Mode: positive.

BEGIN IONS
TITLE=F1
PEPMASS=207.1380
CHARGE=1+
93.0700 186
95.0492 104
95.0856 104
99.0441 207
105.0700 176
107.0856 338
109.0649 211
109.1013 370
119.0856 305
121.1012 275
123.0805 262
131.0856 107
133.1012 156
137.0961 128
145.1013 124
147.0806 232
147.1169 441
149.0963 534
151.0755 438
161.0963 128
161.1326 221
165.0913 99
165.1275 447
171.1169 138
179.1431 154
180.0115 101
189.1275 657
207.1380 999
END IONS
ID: The ion is C13H19O2+. Retention time: 441 s.
Annotated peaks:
  93.0700: C7H9+ (loss of C6H10O2)
  95.0492: C6H7O+ (loss of C7H12O)
  95.0856: C7H11+ (loss of C6H8O2)
  99.0441: C5H7O2+ (loss of C8H12)
  105.0700: C8H9+ (loss of C5H10O2)
  107.0856: C8H11+ (loss of C5H8O2)
  109.0649: C7H9O+ (loss of C6H10O)
  109.1013: C8H13+ (loss of C5H6O2)
  119.0856: C9H11+ (loss of C4H8O2)
  121.1012: C9H13+ (loss of C4H6O2)
  123.0805: C8H11O+ (loss of C5H8O)
  131.0856: C10H11+ (loss of C3H8O2)
  133.1012: C10H13+ (loss of C3H6O2)
  137.0961: C9H13O+ (loss of C4H6O)
  145.1013: C11H13+ (loss of C2H6O2)
  147.0806: C10H11O+ (loss of C3H8O)
  147.1169: C11H15+ (loss of C2H4O2)
  149.0963: C10H13O+ (loss of C3H6O)
  151.0755: C9H11O2+ (loss of C4H8)
  161.0963: C11H13O+ (loss of C2H6O)
  161.1326: C12H17+ (loss of CH2O2)
  165.0913: C10H13O2+ (loss of C3H6)
  165.1275: C11H17O+ (loss of C2H2O)
  171.1169: C13H15+ (loss of 2 H2O)
  179.1431: C12H19O+ (loss of CO)
  189.1275: C13H17O+ (loss of H2O)
  207.1380: C13H19O2+ precursor
Candidates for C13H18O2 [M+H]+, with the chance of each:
  3,5,5-trimethyl-4-[(E)-3-oxobut-1-enyl]cyclohex-3-en-1-one, CC(=O)C=CC1=C(C)CC(=O)CC1(C)C (0.07)
  4-Oxo-b-ionone, CC(=O)C=CC1=C(C)C(=O)CCC1(C)C (0.04)
  not listed (0.89)

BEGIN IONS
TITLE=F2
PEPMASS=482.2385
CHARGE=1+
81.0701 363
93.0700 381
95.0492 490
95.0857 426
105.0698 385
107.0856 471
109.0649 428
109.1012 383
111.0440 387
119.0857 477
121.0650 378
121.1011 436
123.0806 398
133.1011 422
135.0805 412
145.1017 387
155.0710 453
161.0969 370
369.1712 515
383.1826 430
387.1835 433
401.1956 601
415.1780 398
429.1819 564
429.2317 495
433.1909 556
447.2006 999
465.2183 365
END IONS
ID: Likely formula C24H32O9 ([M+NH4]+, ion C24H36NO9+). Retention time: 441 s.
Annotated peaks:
  81.0701: C6H9+
  93.0700: C7H9+
  95.0492: C6H7O+
  95.0857: C7H11+
  105.0698: C8H9+
  107.0856: C8H11+
  109.0649: C7H9O+
  109.1012: C8H13+
  111.0440: C6H7O2+
  119.0857: C9H11+
  121.0650: C8H9O+
  121.1011: C9H13+
  123.0806: C8H11O+
  133.1011: C10H13+
  135.0805: C9H11O+
  145.1017: C11H13+
  155.0710: C8H11O3+
  161.0969: C11H13O+
  401.1956: C23H29O6+ (loss of CH7NO3)
  447.2006: C24H31O8+ (loss of H2O + NH3)

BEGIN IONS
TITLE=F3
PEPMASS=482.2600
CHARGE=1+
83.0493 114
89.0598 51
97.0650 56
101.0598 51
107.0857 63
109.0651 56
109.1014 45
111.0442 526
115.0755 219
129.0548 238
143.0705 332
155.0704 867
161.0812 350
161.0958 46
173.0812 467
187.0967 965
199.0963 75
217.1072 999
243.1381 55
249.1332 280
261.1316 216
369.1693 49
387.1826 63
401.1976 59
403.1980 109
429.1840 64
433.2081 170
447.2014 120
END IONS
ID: Likely formula C21H36O11 ([M+NH4]+, ion C21H40NO11+). Retention time: 436 s.
Annotated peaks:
  83.0493: C5H7O+
  89.0598: C4H9O2+
  97.0650: C6H9O+
  101.0598: C5H9O2+
  107.0857: C8H11+
  109.0651: C7H9O+
  109.1014: C8H13+
  111.0442: C6H7O2+
  115.0755: C6H11O2+
  129.0548: C6H9O3+
  143.0705: C7H11O3+
  155.0704: C8H11O3+
  161.0812: C7H13O4+
  161.0958: C11H13O+
  173.0812: C8H13O4+
  187.0967: C9H15O4+
  199.0963: C10H15O4+
  217.1072: C10H17O5+
  243.1381: C16H19O2+
  249.1332: C11H21O6+
  433.2081: C20H33O10+ (loss of CH7NO)

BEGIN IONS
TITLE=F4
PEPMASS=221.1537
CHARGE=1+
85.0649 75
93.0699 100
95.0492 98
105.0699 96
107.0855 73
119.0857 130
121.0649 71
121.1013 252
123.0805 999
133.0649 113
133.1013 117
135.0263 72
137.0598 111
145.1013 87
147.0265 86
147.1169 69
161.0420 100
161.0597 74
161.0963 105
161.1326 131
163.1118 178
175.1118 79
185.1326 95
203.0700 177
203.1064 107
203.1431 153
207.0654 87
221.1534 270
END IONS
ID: The ion is C14H21O2+. Retention time: 440 s.
Annotated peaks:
  85.0649: C5H9O+ (loss of C9H12O)
  93.0699: C7H9+ (loss of C7H12O2)
  95.0492: C6H7O+ (loss of C8H14O)
  105.0699: C8H9+ (loss of C6H12O2)
  107.0855: C8H11+ (loss of C6H10O2)
  119.0857: C9H11+ (loss of C5H10O2)
  121.0649: C8H9O+ (loss of C6H12O)
  121.1013: C9H13+ (loss of C5H8O2)
  123.0805: C8H11O+ (loss of C6H10O)
  133.0649: C9H9O+ (loss of C5H12O)
  133.1013: C10H13+ (loss of C4H8O2)
  137.0598: C8H9O2+ (loss of C6H12)
  145.1013: C11H13+ (loss of C3H8O2)
  147.1169: C11H15+ (loss of C3H6O2)
  161.0963: C11H13O+ (loss of C3H8O)
  161.1326: C12H17+ (loss of C2H4O2)
  163.1118: C11H15O+ (loss of C3H6O)
  175.1118: C12H15O+ (loss of C2H6O)
  185.1326: C14H17+ (loss of 2 H2O)
  203.1431: C14H19O+ (loss of H2O)
  221.1534: C14H21O2+ precursor

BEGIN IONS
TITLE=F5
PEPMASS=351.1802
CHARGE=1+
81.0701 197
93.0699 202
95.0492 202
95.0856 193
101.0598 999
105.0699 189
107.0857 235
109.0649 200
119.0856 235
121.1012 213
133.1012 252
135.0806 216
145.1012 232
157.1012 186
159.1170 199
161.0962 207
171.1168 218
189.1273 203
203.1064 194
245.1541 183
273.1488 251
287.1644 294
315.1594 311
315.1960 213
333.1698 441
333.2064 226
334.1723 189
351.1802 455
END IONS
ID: Likely formula C19H26O6 ([M+H]+, ion C19H27O6+). Retention time: 442 s.
Annotated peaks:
  81.0701: C6H9+
  93.0699: C7H9+
  95.0492: C6H7O+
  95.0856: C7H11+
  101.0598: C5H9O2+
  105.0699: C8H9+
  107.0857: C8H11+
  109.0649: C7H9O+
  119.0856: C9H11+
  121.1012: C9H13+
  133.1012: C10H13+
  135.0806: C9H11O+
  145.1012: C11H13+
  157.1012: C12H13+ (loss of C7H14O6)
  159.1170: C12H15+ (loss of C7H12O6)
  161.0962: C11H13O+ (loss of C8H14O5)
  171.1168: C13H15+ (loss of C6H12O6)
  189.1273: C13H17O+ (loss of C6H10O5)
  203.1064: C13H15O2+ (loss of C6H12O4)
  245.1541: C16H21O2+ (loss of C3H6O4)
  273.1488: C17H21O3+ (loss of C2H6O3)
  287.1644: C18H23O3+ (loss of CH2O2 + H2O)
  315.1594: C19H23O4+ (loss of 2 H2O)
  333.1698: C19H25O5+ (loss of H2O)
  351.1802: C19H27O6+ precursor

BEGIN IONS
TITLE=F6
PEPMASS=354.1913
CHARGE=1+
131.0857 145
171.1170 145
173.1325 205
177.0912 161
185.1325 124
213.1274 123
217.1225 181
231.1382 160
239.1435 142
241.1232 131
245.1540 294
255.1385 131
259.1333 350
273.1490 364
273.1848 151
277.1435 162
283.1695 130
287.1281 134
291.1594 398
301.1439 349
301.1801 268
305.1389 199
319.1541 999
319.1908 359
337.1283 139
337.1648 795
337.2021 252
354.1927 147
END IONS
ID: Likely formula C18H24O6 ([M+NH4]+, ion C18H28NO6+). Retention time: 438 s.
Annotated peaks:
  131.0857: C10H11+
  171.1170: C13H15+ (loss of C5H13NO6)
  173.1325: C13H17+ (loss of C5H11NO6)
  177.0912: C11H13O2+ (loss of C7H15NO4)
  185.1325: C14H17+ (loss of C4H11NO6)
  213.1274: C15H17O+ (loss of C3H11NO5)
  217.1225: C14H17O2+ (loss of C4H11NO4)
  231.1382: C15H19O2+ (loss of C3H9NO4)
  239.1435: C17H19O+ (loss of CH9NO5)
  241.1232: C16H17O2+ (loss of C2H11NO4)
  245.1540: C16H21O2+ (loss of C2H7NO4)
  255.1385: C17H19O2+ (loss of CH9NO4)
  259.1333: C16H19O3+ (loss of C2H9NO3)
  273.1490: C17H21O3+ (loss of CH7NO3)
  277.1435: C16H21O4+ (loss of C2H7NO2)
  287.1281: C17H19O4+ (loss of CH9NO2)
  291.1594: C17H23O4+ (loss of CH5NO2)
  301.1439: C18H21O4+ (loss of 2 H2O + NH3)
  305.1389: C17H21O5+ (loss of CH7NO)
  319.1541: C18H23O5+ (loss of H2O + NH3)
  337.1648: C18H25O6+ (loss of NH3)
  354.1927: C18H28NO6+ precursor

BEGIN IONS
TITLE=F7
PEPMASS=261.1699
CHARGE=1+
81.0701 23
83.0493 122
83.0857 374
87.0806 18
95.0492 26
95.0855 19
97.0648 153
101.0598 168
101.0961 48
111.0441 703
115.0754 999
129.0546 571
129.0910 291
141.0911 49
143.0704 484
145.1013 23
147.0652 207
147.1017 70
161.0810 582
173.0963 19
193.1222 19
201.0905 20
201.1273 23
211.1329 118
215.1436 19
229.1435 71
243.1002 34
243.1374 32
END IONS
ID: Likely formula C13H24O5 ([M+H]+, ion C13H25O5+). Retention time: 439 s.
Annotated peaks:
  83.0493: C5H7O+ (loss of C8H18O4)
  83.0857: C6H11+ (loss of C7H14O5)
  97.0648: C6H9O+ (loss of C7H16O4)
  101.0598: C5H9O2+ (loss of C8H16O3)
  101.0961: C6H13O+ (loss of C7H12O4)
  111.0441: C6H7O2+ (loss of C7H18O3)
  115.0754: C6H11O2+ (loss of C7H14O3)
  129.0546: C6H9O3+ (loss of C7H16O2)
  129.0910: C7H13O2+ (loss of C6H12O3)
  141.0911: C8H13O2+ (loss of C5H12O3)
  143.0704: C7H11O3+ (loss of C6H14O2)
  147.0652: C6H11O4+ (loss of C7H14O)
  147.1017: C7H15O3+ (loss of C6H10O2)
  161.0810: C7H13O4+ (loss of C6H12O)
  211.1329: C12H19O3+ (loss of CH6O2)
  229.1435: C12H21O4+ (loss of CH4O)
Candidates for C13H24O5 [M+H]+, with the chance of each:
  6-O-(6-hydroxyhexyl) 1-O-methyl hexanedioate, COC(=O)CCCCC(=O)OCCCCCCO (0.10)
  not listed (0.90)

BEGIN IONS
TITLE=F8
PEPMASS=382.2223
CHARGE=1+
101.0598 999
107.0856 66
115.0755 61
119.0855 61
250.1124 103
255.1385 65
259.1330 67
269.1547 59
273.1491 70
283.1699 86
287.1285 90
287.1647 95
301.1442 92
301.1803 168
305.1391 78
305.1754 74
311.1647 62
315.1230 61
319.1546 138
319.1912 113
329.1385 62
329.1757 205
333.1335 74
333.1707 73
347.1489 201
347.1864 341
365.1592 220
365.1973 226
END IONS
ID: Likely formula C20H28O6 ([M+NH4]+, ion C20H32NO6+). Retention time: 442 s.
Annotated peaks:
  101.0598: C5H9O2+
  107.0856: C8H11+
  115.0755: C6H11O2+
  119.0855: C9H11+
  255.1385: C17H19O2+ (loss of C3H13NO4)
  269.1547: C18H21O2+ (loss of C2H11NO4)
  273.1491: C17H21O3+ (loss of C3H11NO3)
  283.1699: C19H23O2+ (loss of CH9NO4)
  287.1285: C17H19O4+ (loss of C3H13NO2)
  287.1647: C18H23O3+ (loss of C2H9NO3)
  301.1442: C18H21O4+ (loss of C2H11NO2)
  301.1803: C19H25O3+ (loss of CH7NO3)
  305.1391: C17H21O5+ (loss of C3H11NO)
  305.1754: C18H25O4+ (loss of C2H7NO2)
  311.1647: C20H23O3+ (loss of H9NO3)
  319.1546: C18H23O5+ (loss of C2H9NO)
  319.1912: C19H27O4+ (loss of CH5NO2)
  329.1757: C20H25O4+ (loss of 2 H2O + NH3)
  333.1707: C19H25O5+ (loss of CH7NO)
  347.1864: C20H27O5+ (loss of H2O + NH3)

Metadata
Source given for the study: environmental samples
Acquired on: Q Exactive
Study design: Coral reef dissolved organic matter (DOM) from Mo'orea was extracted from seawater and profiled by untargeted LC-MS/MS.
Material: seawater DOM (PPL extract)
Method: Q Exactive LC-MS/MS, PPL extract
Setting: coral reef, Mo'orea
Project: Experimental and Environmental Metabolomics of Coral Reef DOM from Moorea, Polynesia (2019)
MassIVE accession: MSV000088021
